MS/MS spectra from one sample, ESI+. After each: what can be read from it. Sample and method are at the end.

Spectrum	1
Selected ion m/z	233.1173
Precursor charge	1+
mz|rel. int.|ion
91.054|0.103|C7H7+
105.070|0.152|C8H9+
117.070|0.151|C9H9+
119.085|0.123|C9H11+
125.060|0.116|
131.085|0.257|C10H11+
133.101|0.106|C10H13+
145.065|0.160|C10H9O+
145.101|0.364|C11H13+
149.060|0.348|C9H9O2+
159.080|0.249|C11H11O+
159.117|0.265|C12H15+
173.060|0.154|C11H9O2+
173.096|0.468|C12H13O+
173.132|0.244|
187.112|0.200|C13H15O+
191.106|0.141|C12H15O2+
201.091|0.112|
205.122|0.274|C13H17O2+
215.106|0.279|C14H15O2+
215.143|0.114|
233.117|1.000|C14H17O3+ (precursor)
Annotation: Level 3: related to the [M+H-H2O]+ ion of parthenolide, C=C1C(=O)OC2C1CCC(C)=CCCC1(C)OC21, with +O -CH2 (+1.9793 Da). Ion formula C14H17O3+. The formula is firmer than the structure. RT = 7.9 min

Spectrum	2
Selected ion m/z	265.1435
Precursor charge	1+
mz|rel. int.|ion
79.054|0.067|C6H7+
81.070|0.219|C6H9+
93.070|0.068|C7H9+
125.060|0.347|C7H9O2+
131.085|0.077|C10H11+
135.080|0.065|C9H11O+
139.075|0.070|C8H11O2+
145.065|0.075|C10H9O+
145.101|0.094|C11H13+
149.060|0.882|C9H9O2+
159.080|0.065|C11H11O+
159.117|0.089|C12H15+
163.075|0.065|C10H11O2+
173.096|0.078|C12H13O+
177.091|0.077|C11H13O2+
187.112|0.221|C13H15O+
191.107|0.118|C12H15O2+
205.086|0.100|C12H13O3+
205.122|0.695|C13H17O2+
215.107|0.246|C14H15O2+
233.117|1.000|C14H17O3+
265.143|0.338|C15H21O4+ (precursor)
Annotation: The ion is C15H21O4+. RT = 7.9 min

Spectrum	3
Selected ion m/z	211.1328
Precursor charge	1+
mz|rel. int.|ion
67.054|0.086|C5H7+
79.054|0.068|C6H7+
81.070|0.187|C6H9+
91.054|0.114|C7H7+
93.070|0.089|C7H9+
95.049|0.078|C6H7O+
95.085|0.082|C7H11+
105.070|0.135|C8H9+
107.085|0.088|C8H11+
109.065|0.193|C7H9O+
109.101|0.160|C8H13+
119.085|0.391|C9H11+
123.080|0.072|C8H11O+
127.075|0.074|C7H11O2+
133.101|0.280|C10H13+
137.096|0.156|C9H13O+
151.112|1.000|C10H15O+
155.085|0.064|
161.096|0.191|C11H13O+
179.107|0.189|C11H15O2+
193.122|0.077|C12H17O2+
211.133|0.340|C12H19O3+ (precursor)
Annotation: The ion is C12H19O3+. RT = 7.9 min

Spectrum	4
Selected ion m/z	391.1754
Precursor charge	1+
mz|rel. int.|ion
215.106|0.151|C14H15O2+
229.122|0.171|C15H17O2+
239.106|0.154|C16H15O2+
243.138|0.155|C16H19O2+
253.122|0.227|C17H17O2+
257.117|0.179|C16H17O3+
271.096|0.147|C16H15O4+
271.133|0.252|C17H19O3+
281.117|0.151|C18H17O3+
285.112|0.146|C17H17O4+
285.148|0.217|C18H21O3+
299.128|0.291|C18H19O4+
313.143|0.271|C19H21O4+
317.138|0.161|C18H21O5+
331.117|0.208|C18H19O6+
331.154|0.364|C19H23O5+
341.138|0.173|C20H21O5+
345.169|0.184|C20H25O5+
359.149|0.316|C20H23O6+
373.164|0.232|C21H25O6+
373.201|0.206|
391.174|1.000|C21H27O7+ (precursor)
Annotation: Ion C21H27O7+, likely [M+H]+ of C21H26O7; structure open. RT = 7.9 min

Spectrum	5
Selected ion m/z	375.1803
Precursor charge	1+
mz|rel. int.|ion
227.106|0.152|C15H15O2+
237.127|0.135|C17H17O+
241.122|0.185|C16H17O2+
255.101|0.213|C16H15O3+
255.138|0.238|C17H19O2+
269.117|0.184|C17H17O3+
269.153|0.212|C18H21O2+
283.096|0.162|
283.133|0.232|C18H19O3+
297.112|0.148|C18H17O4+
297.148|0.293|C19H21O3+
301.143|0.192|C18H21O4+
315.122|0.261|C18H19O5+
315.159|0.343|C19H23O4+
325.143|0.173|C20H21O4+
329.138|0.138|C19H21O5+
329.175|0.203|C20H25O4+
343.117|0.149|
343.154|0.332|C20H23O5+
357.133|0.136|
357.169|0.292|C21H25O5+
375.180|1.000|C21H27O6+ (precursor)
Annotation: The ion is C21H27O6+. RT = 7.8 min

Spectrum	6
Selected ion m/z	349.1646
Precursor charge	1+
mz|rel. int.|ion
173.096|0.208|C12H13O+
187.112|0.218|C13H15O+
201.091|0.234|C13H13O2+
201.127|0.205|C14H17O+
211.112|0.248|C15H15O+
215.106|0.284|C14H15O2+
225.127|0.206|C16H17O+
229.086|0.259|C14H13O3+
229.122|0.390|C15H17O2+
243.101|0.229|C15H15O3+
243.138|0.344|C16H19O2+
257.117|0.343|C16H17O3+
271.133|0.405|C17H19O3+
275.128|0.264|C16H19O4+
289.107|0.273|C16H17O5+
289.143|0.558|C17H21O4+
299.128|0.202|C18H19O4+
303.159|0.295|C18H23O4+
317.138|0.379|C18H21O5+
331.154|0.315|C19H23O5+
331.190|0.254|
349.164|1.000|C19H25O6+ (precursor)
Annotation: The ion is C19H25O6+. RT = 7.8 min

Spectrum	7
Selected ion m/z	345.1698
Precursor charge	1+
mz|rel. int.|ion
183.116|0.119|C14H15+
197.096|0.156|C14H13O+
197.132|0.117|C15H17+
211.111|0.208|C15H15O+
225.090|0.187|C15H13O2+
225.127|0.255|C16H17O+
239.106|0.198|C16H15O2+
239.142|0.171|C17H19O+
243.137|0.139|C16H19O2+
253.085|0.127|
253.121|0.134|C17H17O2+
257.116|0.154|C16H17O3+
257.153|0.149|C17H21O2+
267.137|0.210|C18H19O2+
271.132|0.207|C17H19O3+
285.111|0.253|C17H17O4+
285.148|0.396|C18H21O3+
299.163|0.245|C19H23O3+
313.106|0.120|
313.142|0.167|C19H21O4+
327.158|0.290|C20H23O4+
345.168|1.000|C20H25O5+ (precursor)
Annotation: The ion is C20H25O5+. RT = 7.8 min

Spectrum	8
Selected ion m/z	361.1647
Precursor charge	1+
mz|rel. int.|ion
199.111|0.194|C14H15O+
213.127|0.191|C15H17O+
227.106|0.235|C15H15O2+
231.101|0.159|C14H15O3+
241.122|0.297|C16H17O2+
255.101|0.189|C16H15O3+
255.138|0.282|C17H19O2+
269.117|0.267|C17H17O3+
269.153|0.172|C18H21O2+
273.148|0.173|C17H21O3+
283.133|0.302|C18H19O3+
287.127|0.218|C17H19O4+
301.107|0.184|C17H17O5+
301.143|0.438|C18H21O4+
301.180|0.176|
301.900|0.227|
315.159|0.251|C19H23O4+
329.138|0.294|C19H21O5+
329.174|0.284|
343.154|0.277|C20H23O5+
343.190|0.172|
361.164|1.000|C20H25O6+ (precursor)
Annotation: Ion C20H25O6+, likely [M+H]+ of C20H24O6; structure open. RT = 7.8 min

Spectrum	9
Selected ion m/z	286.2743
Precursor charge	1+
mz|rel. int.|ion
57.070|0.120|C4H9+
71.085|0.077|C5H11+
86.060|0.395|C4H8NO+
100.075|0.087|C5H10NO+
104.070|0.054|C4H10NO2+
227.106|0.040|
268.263|1.000|C17H34NO+
286.274|0.540|C17H36NO2+ (precursor)
Annotation: Ion C17H36NO2+, likely [M+H]+ of C17H35NO2; structure open. RT = 7.9 min

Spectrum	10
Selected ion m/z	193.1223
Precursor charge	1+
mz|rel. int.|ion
67.054|0.313|C5H7+
79.054|0.278|C6H7+
81.070|0.375|C6H9+
91.054|0.563|C7H7+
93.070|0.225|C7H9+
95.049|0.192|C6H7O+
95.085|0.147|C7H11+
97.064|0.194|C6H9O+
105.070|0.600|C8H9+
109.065|0.259|C7H9O+
119.085|0.602|C9H11+
129.070|0.212|C10H9+
131.085|0.160|C10H11+
133.065|0.219|C9H9O+
133.101|0.557|C10H13+
147.080|0.148|C10H11O+
147.117|0.858|C11H15+
149.096|0.304|C10H13O+
157.101|0.482|C12H13+
165.127|0.151|C11H17O+
175.111|0.831|C12H15O+
193.122|1.000|C12H17O2+ (precursor)
Annotation: The ion is C12H17O2+. RT = 7.9 min

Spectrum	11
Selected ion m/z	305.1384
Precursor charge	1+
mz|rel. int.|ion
145.101|0.262|C11H13+
157.101|0.374|C12H13+
171.080|0.261|C12H11O+
171.117|0.414|C13H15+
173.096|0.290|C12H13O+
185.096|0.546|C13H13O+
185.132|0.308|C14H17+
199.111|0.397|C14H15O+
203.106|0.280|C13H15O2+
213.091|0.427|C14H13O2+
217.086|0.316|C13H13O3+
217.122|0.350|C14H17O2+
227.106|0.415|C15H15O2+
231.101|0.509|C14H15O3+
245.081|0.331|C14H13O4+
245.117|0.758|C15H17O3+
245.153|0.376|
259.133|0.299|C16H19O3+
273.112|0.420|C16H17O4+
287.127|0.259|C17H19O4+
287.164|0.321|
305.138|1.000|C17H21O5+ (precursor)
Annotation: The ion is C17H21O5+. RT = 7.8 min

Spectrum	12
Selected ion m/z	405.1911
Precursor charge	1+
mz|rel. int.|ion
225.127|0.150|C16H17O+
239.107|0.149|C16H15O2+
253.122|0.176|C17H17O2+
267.101|0.174|
267.138|0.198|C18H19O2+
271.133|0.156|C17H19O3+
285.112|0.202|C17H17O4+
285.148|0.187|C18H21O3+
295.133|0.161|C19H19O3+
299.128|0.197|C18H19O4+
299.164|0.189|C19H23O3+
313.143|0.242|C19H21O4+
327.123|0.176|C19H19O5+
327.159|0.301|C20H23O4+
345.133|0.222|C19H21O6+
345.170|0.300|C20H25O5+
355.154|0.188|C21H23O5+
359.185|0.176|C21H27O5+
373.128|0.153|
373.165|0.292|C21H25O6+
387.180|0.280|C22H27O6+
405.190|1.000|C22H29O7+ (precursor)
Annotation: Ion C22H29O7+, likely [M+H]+ of C22H28O7; structure open. RT = 7.8 min

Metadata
Acquired on: Orbitrap Fusion Lumos
Method: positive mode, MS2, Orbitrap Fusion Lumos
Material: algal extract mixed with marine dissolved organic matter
Study: DOM LCMS-Interlab Study 2021 Lab5, version 2
